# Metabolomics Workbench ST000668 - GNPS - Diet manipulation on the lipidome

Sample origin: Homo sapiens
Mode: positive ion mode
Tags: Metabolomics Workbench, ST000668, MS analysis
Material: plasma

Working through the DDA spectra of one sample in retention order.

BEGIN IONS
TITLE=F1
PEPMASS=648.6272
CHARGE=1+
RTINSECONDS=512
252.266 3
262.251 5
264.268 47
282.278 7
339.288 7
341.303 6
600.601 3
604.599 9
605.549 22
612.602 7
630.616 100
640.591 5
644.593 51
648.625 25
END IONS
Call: Fragments are those of a ceramide. Mass fits Cer 18:1;O2/24:1, C42H81NO3, as [M+H]+. Double-bond positions are not determined.
Peak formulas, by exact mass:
262.251 = C18H32N+
264.268 = C18H34N+
282.278 = C18H36NO+
339.288 = C21H39O3+
341.303 = C21H41O3+
604.599 = C40H78NO2+
630.616 = C42H80NO2+
648.625 = C42H82NO3+ precursor

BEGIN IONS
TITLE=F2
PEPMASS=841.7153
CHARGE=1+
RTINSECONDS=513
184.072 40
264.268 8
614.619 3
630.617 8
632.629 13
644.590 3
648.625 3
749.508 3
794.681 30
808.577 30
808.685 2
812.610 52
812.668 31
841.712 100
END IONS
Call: SM 44:2;O2, C49H97N2O6P, [M+H]+; sphingomyelin by its class-specific fragments. Only the total of carbons and double bonds is known.
Peak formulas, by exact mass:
184.072 = C5H15NO4P+
264.268 = C18H34N+
614.619 = C42H80NO+
630.617 = C42H80NO2+
648.625 = C42H82NO3+
794.681 = C48H93NO5P+
841.712 = C49H98N2O6P+ precursor

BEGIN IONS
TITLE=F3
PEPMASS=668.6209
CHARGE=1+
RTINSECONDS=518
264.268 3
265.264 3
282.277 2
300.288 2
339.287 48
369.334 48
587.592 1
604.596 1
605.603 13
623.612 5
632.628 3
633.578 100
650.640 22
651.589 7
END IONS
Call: Lipid: DG 18:1_20:0 (C41H78O5, [M+NH4]+). Chain lengths come from the fragments; sn-positions and double-bond positions are open.
Peak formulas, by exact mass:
339.287 = C21H39O3+
369.334 = C23H45O3+
633.578 = C41H77O4+
651.589 = C41H79O5+

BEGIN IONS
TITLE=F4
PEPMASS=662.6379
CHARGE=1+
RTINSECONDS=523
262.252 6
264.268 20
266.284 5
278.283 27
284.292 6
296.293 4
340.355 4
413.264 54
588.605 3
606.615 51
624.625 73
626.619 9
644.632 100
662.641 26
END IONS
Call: Ion C43H84NO3+, likely [M+H]+ of C43H83NO3; structure open.
Peak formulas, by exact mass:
262.252 = C18H32N+
264.268 = C18H34N+
266.284 = C18H36N+
278.283 = C19H36N+
340.355 = C22H46NO+
606.615 = C40H80NO2+
624.625 = C40H82NO3+
626.619 = C43H80NO+
644.632 = C43H82NO2+
662.641 = C43H84NO3+ precursor

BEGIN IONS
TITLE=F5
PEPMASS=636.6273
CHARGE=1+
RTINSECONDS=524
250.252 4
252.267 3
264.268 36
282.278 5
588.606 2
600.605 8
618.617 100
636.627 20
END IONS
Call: Fragments are those of a ceramide. Mass fits Cer 18:1;O2/23:0, C41H81NO3, as [M+H]+.
Peak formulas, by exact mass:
250.252 = C17H32N+
264.268 = C18H34N+
282.278 = C18H36NO+
600.605 = C41H78NO+
618.617 = C41H80NO2+
636.627 = C41H82NO3+ precursor

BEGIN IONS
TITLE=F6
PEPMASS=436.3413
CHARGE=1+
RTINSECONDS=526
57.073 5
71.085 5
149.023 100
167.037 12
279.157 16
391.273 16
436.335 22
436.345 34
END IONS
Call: Ion C26H46NO4+, likely [M+NH4]+ of C26H42O4; structure open. Likely class: Benzene and substituted derivatives.
Peak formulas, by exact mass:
71.085 = C5H11+
149.023 = C8H5O3+
436.345 = C26H46NO4+ precursor
Chance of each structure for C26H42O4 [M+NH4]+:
Dinonyl phthalate, CCCCCCCCCOC(=O)c1ccccc1C(=O)OCCCCCCCCC (11%)
Octyl decyl phthalate, CCCCCCCCCCOC(=O)c1ccccc1C(=O)OCCCCCCCC (5%)
1-O-heptyl 2-O-undecyl benzene-1,2-dicarboxylate, CCCCCCCCCCCOC(=O)c1ccccc1C(=O)OCCCCCCC (4%)
bis(2-ethylheptyl) benzene-1,2-dicarboxylate, CCCCCC(CC)COC(=O)c1ccccc1C(=O)OCC(CC)CCCCC (3%)
none of these (77%)

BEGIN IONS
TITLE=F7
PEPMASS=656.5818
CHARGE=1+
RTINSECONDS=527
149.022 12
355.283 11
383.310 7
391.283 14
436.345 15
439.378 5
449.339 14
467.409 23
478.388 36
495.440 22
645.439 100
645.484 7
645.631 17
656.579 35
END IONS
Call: triacylglycerol; TG 36:0; C39H74O6; [M+NH4]+. Sum composition; the individual chains are not resolved.
Peak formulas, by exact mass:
355.283 = C21H39O4+
439.378 = C27H51O4+
467.409 = C29H55O4+
495.440 = C31H59O4+
656.579 = C39H78NO6+ precursor

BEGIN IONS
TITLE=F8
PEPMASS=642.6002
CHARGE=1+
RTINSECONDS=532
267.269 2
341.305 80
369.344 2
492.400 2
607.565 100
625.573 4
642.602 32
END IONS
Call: [M+NH4]+ of DG 18:0_18:0, C39H76O5 (rule-based lipid annotation).
Peak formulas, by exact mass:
341.305 = C21H41O3+
607.565 = C39H75O4+
642.602 = C39H80NO5+ precursor

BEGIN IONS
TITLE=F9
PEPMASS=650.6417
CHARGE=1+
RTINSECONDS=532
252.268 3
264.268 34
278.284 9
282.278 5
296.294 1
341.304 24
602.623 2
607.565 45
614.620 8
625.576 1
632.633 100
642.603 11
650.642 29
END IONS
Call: Head-group and chain ions give ceramide: Cer 18:1;O2/24:0, C42H83NO3, [M+H]+. Double-bond positions are not determined.
Peak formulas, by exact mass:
264.268 = C18H34N+
278.284 = C19H36N+
282.278 = C18H36NO+
341.304 = C21H41O3+
614.620 = C42H80NO+
632.633 = C42H82NO2+
650.642 = C42H84NO3+ precursor

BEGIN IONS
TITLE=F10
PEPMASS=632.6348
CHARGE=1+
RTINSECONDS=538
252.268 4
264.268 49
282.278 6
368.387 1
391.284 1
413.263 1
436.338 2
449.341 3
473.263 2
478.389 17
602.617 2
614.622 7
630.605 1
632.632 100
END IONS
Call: Ion formula C42H82NO2+; adduct and structure open. Likely class: Sphingolipids.
Peak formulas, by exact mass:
252.268 = C17H34N+
264.268 = C18H34N+
282.278 = C18H36NO+
614.622 = C42H80NO+
632.632 = C42H82NO2+ precursor

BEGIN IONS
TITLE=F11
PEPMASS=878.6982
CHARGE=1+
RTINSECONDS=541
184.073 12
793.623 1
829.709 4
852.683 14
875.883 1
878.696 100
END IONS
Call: Lipid: PC O-44:5 (C52H96NO7P, [M+H]+). Only the total of carbons and double bonds is known.
Peak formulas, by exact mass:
184.073 = C5H15NO4P+
793.623 = C51H86O4P+
852.683 = C50H95NO7P+
878.696 = C52H97NO7P+ precursor

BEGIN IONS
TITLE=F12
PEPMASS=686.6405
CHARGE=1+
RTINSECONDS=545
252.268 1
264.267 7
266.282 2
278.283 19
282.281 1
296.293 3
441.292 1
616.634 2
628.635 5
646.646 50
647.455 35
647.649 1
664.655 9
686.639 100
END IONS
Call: Lipid Cer 43:1;O2 (C43H85NO3, [M+Na]+); chains and positions are not fixed. Another ion of the same compound would help confirm this.
Peak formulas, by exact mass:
296.293 = C19H38NO+
686.639 = C43H85NNaO3+ precursor

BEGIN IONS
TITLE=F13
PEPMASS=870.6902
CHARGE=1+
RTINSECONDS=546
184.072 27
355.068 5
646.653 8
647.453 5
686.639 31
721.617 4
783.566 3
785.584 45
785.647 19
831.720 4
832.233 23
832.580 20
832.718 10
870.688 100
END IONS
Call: PC 42:2, C50H96NO8P, [M+H]+; phosphatidylcholine by its class-specific fragments. Sum composition; the individual chains are not resolved.
Peak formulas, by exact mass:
184.072 = C5H15NO4P+
870.688 = C50H97NO8P+ precursor

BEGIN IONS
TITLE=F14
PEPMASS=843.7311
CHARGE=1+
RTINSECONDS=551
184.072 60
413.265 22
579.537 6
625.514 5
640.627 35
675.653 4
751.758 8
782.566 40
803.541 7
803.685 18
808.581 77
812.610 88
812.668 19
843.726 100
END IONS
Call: SM 44:1;O2, C49H99N2O6P, [M+H]+; sphingomyelin by its class-specific fragments.
Peak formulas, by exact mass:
184.072 = C5H15NO4P+
843.726 = C49H100N2O6P+ precursor

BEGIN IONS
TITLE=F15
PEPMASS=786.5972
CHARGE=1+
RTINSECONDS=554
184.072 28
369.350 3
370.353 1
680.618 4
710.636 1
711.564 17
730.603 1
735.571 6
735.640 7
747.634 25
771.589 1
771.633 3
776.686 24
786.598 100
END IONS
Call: phosphatidylcholine; PC 36:2; C44H84NO8P; [M+H]+.
Peak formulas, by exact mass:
184.072 = C5H15NO4P+
369.350 = C27H45+
680.618 = C42H82NO5+
786.598 = C44H85NO8P+ precursor

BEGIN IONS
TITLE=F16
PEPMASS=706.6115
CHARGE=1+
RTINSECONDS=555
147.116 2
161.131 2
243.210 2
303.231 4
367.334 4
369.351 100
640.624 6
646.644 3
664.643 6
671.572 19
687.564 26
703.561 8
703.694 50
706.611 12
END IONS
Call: Lipid CE 20:4;O (C47H76O3, [M+NH4]+); chains and positions are not fixed.
Peak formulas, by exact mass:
303.231 = C20H31O2+
367.334 = C27H43+
369.351 = C27H45+
671.572 = C47H75O2+
706.611 = C47H80NO3+ precursor

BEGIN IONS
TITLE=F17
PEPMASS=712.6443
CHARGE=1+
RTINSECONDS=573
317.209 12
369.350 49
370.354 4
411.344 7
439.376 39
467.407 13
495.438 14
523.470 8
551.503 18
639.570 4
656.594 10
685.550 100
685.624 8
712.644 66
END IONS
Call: Level 3: TG 40:0 | C43H82O6 | [M+NH4]+.
Peak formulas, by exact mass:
369.350 = C27H45+
411.344 = C25H47O4+
439.376 = C27H51O4+
467.407 = C29H55O4+
495.438 = C31H59O4+
523.470 = C33H63O4+
551.503 = C35H67O4+
712.644 = C43H86NO6+ precursor

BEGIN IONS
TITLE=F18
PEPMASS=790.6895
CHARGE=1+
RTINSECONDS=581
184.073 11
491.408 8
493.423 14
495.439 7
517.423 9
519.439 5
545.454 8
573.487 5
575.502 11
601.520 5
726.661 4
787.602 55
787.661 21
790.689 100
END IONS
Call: [M+NH4]+ of TG 46:3, C49H88O6 (rule-based lipid annotation).
Peak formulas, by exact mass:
491.408 = C31H55O4+
493.423 = C31H57O4+
495.439 = C31H59O4+
517.423 = C33H57O4+
519.439 = C33H59O4+
545.454 = C35H61O4+
573.487 = C37H65O4+
575.502 = C37H67O4+
601.520 = C39H69O4+
726.661 = C44H88NO6+
790.689 = C49H92NO6+ precursor

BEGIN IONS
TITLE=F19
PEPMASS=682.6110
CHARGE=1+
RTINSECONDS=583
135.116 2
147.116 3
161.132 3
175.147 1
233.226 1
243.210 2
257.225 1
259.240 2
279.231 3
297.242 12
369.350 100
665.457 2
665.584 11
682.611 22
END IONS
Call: Ion formula C45H80NO3+; adduct and structure open. Likely class: Steroids and steroid derivatives.
Peak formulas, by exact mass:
297.242 = C18H33O3+
369.350 = C27H45+
665.584 = C45H77O3+
682.611 = C45H80NO3+ precursor

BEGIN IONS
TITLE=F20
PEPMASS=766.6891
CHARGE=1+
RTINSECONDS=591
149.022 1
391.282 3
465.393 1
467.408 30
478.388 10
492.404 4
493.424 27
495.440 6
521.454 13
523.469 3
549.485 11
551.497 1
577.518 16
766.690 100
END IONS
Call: triacylglycerol; TG 44:1; C47H88O6; [M+NH4]+.
Peak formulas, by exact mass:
149.022 = C8H5O3+
391.282 = C24H39O4+
465.393 = C29H53O4+
467.408 = C29H55O4+
493.424 = C31H57O4+
495.440 = C31H59O4+
521.454 = C33H61O4+
523.469 = C33H63O4+
549.485 = C35H65O4+
577.518 = C37H69O4+
766.690 = C47H92NO6+ precursor

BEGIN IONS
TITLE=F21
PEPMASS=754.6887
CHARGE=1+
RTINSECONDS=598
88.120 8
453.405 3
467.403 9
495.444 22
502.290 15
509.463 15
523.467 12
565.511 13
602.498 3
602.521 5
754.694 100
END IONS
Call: [M+NH4]+ of TG 43:0, C46H88O6 (rule-based lipid annotation). Sum composition; the individual chains are not resolved.

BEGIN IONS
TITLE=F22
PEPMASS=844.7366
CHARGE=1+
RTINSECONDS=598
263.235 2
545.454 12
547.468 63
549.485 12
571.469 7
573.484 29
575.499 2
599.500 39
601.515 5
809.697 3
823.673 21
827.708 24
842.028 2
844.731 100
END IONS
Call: Level 3: TG 50:4 | C53H94O6 | [M+NH4]+. Sum composition; the individual chains are not resolved.
Peak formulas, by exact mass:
545.454 = C35H61O4+
547.468 = C35H63O4+
549.485 = C35H65O4+
571.469 = C37H63O4+
573.484 = C37H65O4+
599.500 = C39H67O4+
601.515 = C39H69O4+
827.708 = C53H95O6+
844.731 = C53H98NO6+ precursor

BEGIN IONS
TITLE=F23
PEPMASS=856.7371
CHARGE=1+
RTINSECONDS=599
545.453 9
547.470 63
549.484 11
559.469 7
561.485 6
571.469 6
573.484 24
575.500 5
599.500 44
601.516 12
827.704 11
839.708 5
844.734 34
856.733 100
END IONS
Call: Ion formula C54H98NO6+; adduct and structure open. Likely class: Glycerolipids.
Peak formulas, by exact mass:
545.453 = C35H61O4+
547.470 = C35H63O4+
549.484 = C35H65O4+
559.469 = C36H63O4+
561.485 = C36H65O4+
571.469 = C37H63O4+
573.484 = C37H65O4+
575.500 = C37H67O4+
599.500 = C39H67O4+
601.516 = C39H69O4+
839.708 = C54H95O6+
856.733 = C54H98NO6+ precursor

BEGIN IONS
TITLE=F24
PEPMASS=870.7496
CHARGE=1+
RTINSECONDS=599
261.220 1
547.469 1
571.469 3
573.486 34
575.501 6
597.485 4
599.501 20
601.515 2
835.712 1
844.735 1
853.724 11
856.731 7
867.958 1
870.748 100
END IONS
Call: triacylglycerol; TG 52:5; C55H96O6; [M+NH4]+.
Peak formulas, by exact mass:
571.469 = C37H63O4+
573.486 = C37H65O4+
575.501 = C37H67O4+
597.485 = C39H65O4+
599.501 = C39H67O4+
601.515 = C39H69O4+
853.724 = C55H97O6+
870.748 = C55H100NO6+ precursor

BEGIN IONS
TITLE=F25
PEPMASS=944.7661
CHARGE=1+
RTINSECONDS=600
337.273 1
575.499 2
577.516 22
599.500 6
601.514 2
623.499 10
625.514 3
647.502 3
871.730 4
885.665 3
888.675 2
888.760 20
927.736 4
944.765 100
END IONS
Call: [M+NH4]+ of TG 58:10, C61H98O6 (rule-based lipid annotation). Only the total of carbons and double bonds is known.
Peak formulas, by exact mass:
337.273 = C21H37O3+
575.499 = C37H67O4+
577.516 = C37H69O4+
599.500 = C39H67O4+
623.499 = C41H67O4+
647.502 = C43H67O4+
944.765 = C61H102NO6+ precursor

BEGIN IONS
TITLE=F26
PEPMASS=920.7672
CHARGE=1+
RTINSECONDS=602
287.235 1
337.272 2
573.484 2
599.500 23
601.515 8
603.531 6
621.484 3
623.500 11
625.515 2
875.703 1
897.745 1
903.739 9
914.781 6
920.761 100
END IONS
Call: [M+NH4]+ of TG 56:8, C59H98O6 (rule-based lipid annotation). Only the total of carbons and double bonds is known.
Peak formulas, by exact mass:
287.235 = C20H31O+
337.272 = C21H37O3+
573.484 = C37H65O4+
599.500 = C39H67O4+
601.515 = C39H69O4+
603.531 = C39H71O4+
621.484 = C41H65O4+
623.500 = C41H67O4+
625.515 = C41H69O4+
903.739 = C59H99O6+
920.761 = C59H102NO6+ precursor

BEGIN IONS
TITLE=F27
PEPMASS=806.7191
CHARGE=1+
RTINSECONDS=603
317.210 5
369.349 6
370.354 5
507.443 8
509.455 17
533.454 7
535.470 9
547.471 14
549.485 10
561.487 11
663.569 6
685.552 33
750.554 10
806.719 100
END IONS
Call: Level 3: TG 47:2 | C50H92O6 | [M+NH4]+. Only the total of carbons and double bonds is known.
Peak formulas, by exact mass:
317.210 = C20H29O3+
369.349 = C27H45+
507.443 = C32H59O4+
509.455 = C32H61O4+
533.454 = C34H61O4+
535.470 = C34H63O4+
547.471 = C35H63O4+
549.485 = C35H65O4+
561.487 = C36H65O4+
806.719 = C50H96NO6+ precursor

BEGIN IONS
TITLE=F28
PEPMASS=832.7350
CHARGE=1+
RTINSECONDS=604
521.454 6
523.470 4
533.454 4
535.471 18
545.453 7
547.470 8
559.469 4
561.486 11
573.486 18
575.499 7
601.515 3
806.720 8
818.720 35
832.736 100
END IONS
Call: Ion formula C52H98NO6+; adduct and structure open. Likely class: Glycerolipids.
Peak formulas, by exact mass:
521.454 = C33H61O4+
523.470 = C33H63O4+
533.454 = C34H61O4+
535.471 = C34H63O4+
545.453 = C35H61O4+
547.470 = C35H63O4+
559.469 = C36H63O4+
561.486 = C36H65O4+
573.486 = C37H65O4+
601.515 = C39H69O4+
806.720 = C50H96NO6+
818.720 = C51H96NO6+
832.736 = C52H98NO6+ precursor

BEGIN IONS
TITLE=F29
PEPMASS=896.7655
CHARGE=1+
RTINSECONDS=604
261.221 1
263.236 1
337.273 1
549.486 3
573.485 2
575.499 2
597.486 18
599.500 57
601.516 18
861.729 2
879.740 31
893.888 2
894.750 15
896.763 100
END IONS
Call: Ion formula C57H102NO6+; adduct and structure open. Likely class: Glycerolipids.
Peak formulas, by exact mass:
549.486 = C35H65O4+
573.485 = C37H65O4+
575.499 = C37H67O4+
597.486 = C39H65O4+
599.500 = C39H67O4+
601.516 = C39H69O4+
861.729 = C57H97O5+
879.740 = C57H99O6+
896.763 = C57H102NO6+ precursor

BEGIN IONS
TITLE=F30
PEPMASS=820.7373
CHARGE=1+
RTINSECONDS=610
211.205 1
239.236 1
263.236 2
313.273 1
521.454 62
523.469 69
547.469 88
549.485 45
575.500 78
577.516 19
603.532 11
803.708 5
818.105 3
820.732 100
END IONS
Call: Level 3: TG 48:2 | C51H94O6 | [M+NH4]+.
Peak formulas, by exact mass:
521.454 = C33H61O4+
523.469 = C33H63O4+
547.469 = C35H63O4+
549.485 = C35H65O4+
575.500 = C37H67O4+
577.516 = C37H69O4+
603.532 = C39H71O4+
803.708 = C51H95O6+
820.732 = C51H98NO6+ precursor

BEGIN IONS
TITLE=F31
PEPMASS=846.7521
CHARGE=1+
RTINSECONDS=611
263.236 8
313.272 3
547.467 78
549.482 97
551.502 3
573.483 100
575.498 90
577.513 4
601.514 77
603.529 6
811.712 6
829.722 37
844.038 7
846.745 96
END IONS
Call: Level 3: TG 50:3 | C53H96O6 | [M+NH4]+. Only the total of carbons and double bonds is known.
Peak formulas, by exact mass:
263.236 = C18H31O+
811.712 = C53H95O5+
829.722 = C53H97O6+
846.745 = C53H100NO6+ precursor

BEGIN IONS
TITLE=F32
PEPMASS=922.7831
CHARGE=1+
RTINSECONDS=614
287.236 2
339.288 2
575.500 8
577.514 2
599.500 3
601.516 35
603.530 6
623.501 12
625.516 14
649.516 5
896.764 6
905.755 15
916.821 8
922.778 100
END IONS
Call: Lipid: TG 56:7 (C59H100O6, [M+NH4]+). Only the total of carbons and double bonds is known.
Peak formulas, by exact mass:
287.236 = C20H31O+
339.288 = C21H39O3+
575.500 = C37H67O4+
599.500 = C39H67O4+
601.516 = C39H69O4+
603.530 = C39H71O4+
623.501 = C41H67O4+
625.516 = C41H69O4+
649.516 = C43H69O4+
896.764 = C57H102NO6+
905.755 = C59H101O6+
922.778 = C59H104NO6+ precursor

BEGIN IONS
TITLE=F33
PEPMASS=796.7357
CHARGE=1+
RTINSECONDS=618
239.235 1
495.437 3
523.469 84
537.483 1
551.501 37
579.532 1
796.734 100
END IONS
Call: triacylglycerol; TG 46:0; C49H94O6; [M+NH4]+. Only the total of carbons and double bonds is known.
Peak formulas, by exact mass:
523.469 = C33H63O4+
551.501 = C35H67O4+
796.734 = C49H98NO6+ precursor
